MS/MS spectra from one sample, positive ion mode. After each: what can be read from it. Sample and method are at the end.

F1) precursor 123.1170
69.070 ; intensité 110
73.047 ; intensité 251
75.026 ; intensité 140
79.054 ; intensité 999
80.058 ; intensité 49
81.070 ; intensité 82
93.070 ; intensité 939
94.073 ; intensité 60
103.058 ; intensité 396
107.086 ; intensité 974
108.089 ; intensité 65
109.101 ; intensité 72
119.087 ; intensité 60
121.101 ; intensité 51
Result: The ion is C9H15+.
Peak assignments: 109.101 C8H13+ (loss of CH2); 107.086 C8H11+ (loss of CH4); 93.070 C7H9+ (loss of C2H6); 81.070 C6H9+ (loss of C3H6); 79.054 C6H7+ (loss of C3H8); 69.070 C5H9+ (loss of C4H6)

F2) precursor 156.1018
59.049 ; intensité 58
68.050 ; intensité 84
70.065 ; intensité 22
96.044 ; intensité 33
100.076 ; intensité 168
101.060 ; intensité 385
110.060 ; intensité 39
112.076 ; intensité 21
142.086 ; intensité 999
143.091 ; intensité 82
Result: Arecoline, COC(=O)C1=CCCN(C)C1; C8H13NO2, [M+H]+. No standard was run.
Peak assignments: 142.086 C7H12NO2+ (loss of CH2); 101.060 C5H9O2+ (loss of C3H5N); 100.076 C5H10NO+ (loss of C3H4O); 68.050 C4H6N+ (loss of C4H8O2); 59.049 C3H7O+ (loss of C5H7NO)
Ranked candidates for C8H13NO2 [M+H]+: Arecoline, COC(=O)C1=CCCN(C)C1 93%; none of these 7%

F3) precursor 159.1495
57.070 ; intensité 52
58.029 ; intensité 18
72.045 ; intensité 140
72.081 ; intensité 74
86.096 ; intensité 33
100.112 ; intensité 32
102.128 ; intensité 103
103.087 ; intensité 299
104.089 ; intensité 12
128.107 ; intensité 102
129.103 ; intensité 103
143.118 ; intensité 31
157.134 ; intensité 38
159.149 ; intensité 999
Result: Ion C8H19N2O+, likely [M+H]+ of C8H18N2O; structure open.
Peak assignments: 159.149 C8H19N2O+ precursor; 143.118 C7H15N2O+ (loss of CH4); 129.103 C6H13N2O+ (loss of C2H6); 128.107 C7H14NO+ (loss of CH5N); 103.087 C4H11N2O+ (loss of C4H8); 102.128 C6H16N+ (loss of C2H3NO); 100.112 C6H14N+ (loss of C2H5NO); 86.096 C5H12N+ (loss of C3H7NO); 72.081 C4H10N+ (loss of C4H9NO); 72.045 C3H6NO+ (loss of C5H13N); 58.029 C2H4NO+ (loss of C6H15N); 57.070 C4H9+ (loss of C4H10N2O)

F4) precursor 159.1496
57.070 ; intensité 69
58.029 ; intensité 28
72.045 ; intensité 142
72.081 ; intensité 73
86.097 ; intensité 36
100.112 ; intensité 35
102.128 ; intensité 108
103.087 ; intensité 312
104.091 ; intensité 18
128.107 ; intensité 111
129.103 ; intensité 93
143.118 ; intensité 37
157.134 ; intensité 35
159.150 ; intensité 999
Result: Ion C8H19N2O+, likely [M+H]+ of C8H18N2O; structure open.
Peak assignments: 159.150 C8H19N2O+ precursor; 143.118 C7H15N2O+ (loss of CH4); 129.103 C6H13N2O+ (loss of C2H6); 128.107 C7H14NO+ (loss of CH5N); 103.087 C4H11N2O+ (loss of C4H8); 102.128 C6H16N+ (loss of C2H3NO); 100.112 C6H14N+ (loss of C2H5NO); 86.097 C5H12N+ (loss of C3H7NO); 72.081 C4H10N+ (loss of C4H9NO); 72.045 C3H6NO+ (loss of C5H13N); 58.029 C2H4NO+ (loss of C6H15N); 57.070 C4H9+ (loss of C4H10N2O)

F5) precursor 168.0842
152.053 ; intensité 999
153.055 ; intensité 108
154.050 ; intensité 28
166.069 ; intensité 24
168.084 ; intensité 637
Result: The ion is C9H14NS+.
Peak assignments: 168.084 C9H14NS+ precursor; 152.053 C8H10NS+ (loss of CH4)

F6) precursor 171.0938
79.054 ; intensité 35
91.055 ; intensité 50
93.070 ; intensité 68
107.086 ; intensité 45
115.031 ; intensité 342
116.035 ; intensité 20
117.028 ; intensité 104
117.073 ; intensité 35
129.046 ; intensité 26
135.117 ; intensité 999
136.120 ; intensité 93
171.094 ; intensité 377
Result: The ion is C10H16Cl+.
Peak assignments: 171.094 C10H16Cl+ precursor; 135.117 C10H15+ (loss of HCl); 115.031 C6H8Cl+ (loss of C4H8); 107.086 C8H11+ (loss of C2H5Cl); 93.070 C7H9+ (loss of C3H7Cl)
Ranked candidates for C10H15Cl [M+H]+: 2-chloro-1-methyl-4-prop-1-en-2-ylcyclohexene, C=C(C)C1CCC(C)=C(Cl)C1 9%; 7-(chloromethyl)-1,7-dimethylbicyclo[2.2.1]hept-2-ene, CC12C=CC(CC1)C2(C)CCl 7%; none of these 84%

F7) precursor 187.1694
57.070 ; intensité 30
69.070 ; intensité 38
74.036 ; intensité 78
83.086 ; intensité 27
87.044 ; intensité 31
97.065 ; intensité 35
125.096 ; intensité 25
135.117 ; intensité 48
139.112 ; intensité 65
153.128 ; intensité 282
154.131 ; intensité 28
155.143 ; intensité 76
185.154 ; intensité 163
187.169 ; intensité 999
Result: Ion C11H23O2+, likely [M+H]+ of C11H22O2; structure open.
Peak assignments: 187.169 C11H23O2+ precursor; 155.143 C10H19O+ (loss of CH4O); 153.128 C10H17O+ (loss of CH6O); 139.112 C9H15O+ (loss of C2H8O); 135.117 C10H15+ (loss of CH8O2); 125.096 C8H13O+ (loss of C3H10O); 97.065 C6H9O+ (loss of C5H14O); 87.044 C4H7O2+ (loss of C7H16); 83.086 C6H11+ (loss of C5H12O2); 69.070 C5H9+ (loss of C6H14O2); 57.070 C4H9+ (loss of C7H14O2)

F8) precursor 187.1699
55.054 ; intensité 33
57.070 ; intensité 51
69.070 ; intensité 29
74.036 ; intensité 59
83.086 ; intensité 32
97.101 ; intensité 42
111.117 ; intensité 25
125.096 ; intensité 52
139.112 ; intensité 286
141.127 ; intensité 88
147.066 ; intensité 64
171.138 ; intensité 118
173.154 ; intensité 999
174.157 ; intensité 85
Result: The ion is C11H23O2+.
Peak assignments: 173.154 C10H21O2+ (loss of CH2); 171.138 C10H19O2+ (loss of CH4); 141.127 C9H17O+ (loss of C2H6O); 139.112 C9H15O+ (loss of C2H8O); 125.096 C8H13O+ (loss of C3H10O); 97.101 C7H13+ (loss of C4H10O2); 57.070 C4H9+ (loss of C7H14O2)
Ranked candidates for C11H22O2 [M+H]+: Undecanoic acid, CCCCCCCCCCC(=O)O 16%; Methyl decanoate, CCCCCCCCCC(=O)OC 5%; Ethyl nonanoate, CCCCCCCCC(=O)OCC 4%; none of these 75%

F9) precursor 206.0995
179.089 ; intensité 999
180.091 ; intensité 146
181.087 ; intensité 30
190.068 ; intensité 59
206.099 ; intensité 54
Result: The ion is C12H16NS+.
Peak assignments: 206.099 C12H16NS+ precursor; 190.068 C11H12NS+ (loss of CH4); 179.089 C11H15S+ (loss of HCN)

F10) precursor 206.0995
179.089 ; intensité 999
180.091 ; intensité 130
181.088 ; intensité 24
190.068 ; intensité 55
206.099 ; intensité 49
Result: The ion is C12H16NS+.
Peak assignments: 206.099 C12H16NS+ precursor; 190.068 C11H12NS+ (loss of CH4); 179.089 C11H15S+ (loss of HCN)

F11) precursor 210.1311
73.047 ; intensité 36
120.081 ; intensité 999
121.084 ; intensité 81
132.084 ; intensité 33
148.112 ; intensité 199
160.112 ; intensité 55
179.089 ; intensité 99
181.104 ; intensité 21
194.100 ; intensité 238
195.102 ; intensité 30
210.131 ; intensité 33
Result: The ion is C12H20NS+.
Peak assignments: 210.131 C12H20NS+ precursor; 194.100 C11H16NS+ (loss of CH4); 179.089 C11H15S+ (loss of CH5N); 160.112 C11H14N+ (loss of CH6S); 148.112 C10H14N+ (loss of C2H6S); 120.081 C8H10N+ (loss of C4H10S)

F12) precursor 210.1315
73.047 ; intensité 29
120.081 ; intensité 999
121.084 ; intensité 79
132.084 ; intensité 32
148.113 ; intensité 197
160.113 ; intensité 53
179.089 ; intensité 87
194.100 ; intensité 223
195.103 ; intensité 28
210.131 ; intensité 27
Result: The ion is C12H20NS+.
Peak assignments: 210.131 C12H20NS+ precursor; 194.100 C11H16NS+ (loss of CH4); 179.089 C11H15S+ (loss of CH5N); 160.113 C11H14N+ (loss of CH6S); 148.113 C10H14N+ (loss of C2H6S); 120.081 C8H10N+ (loss of C4H10S)
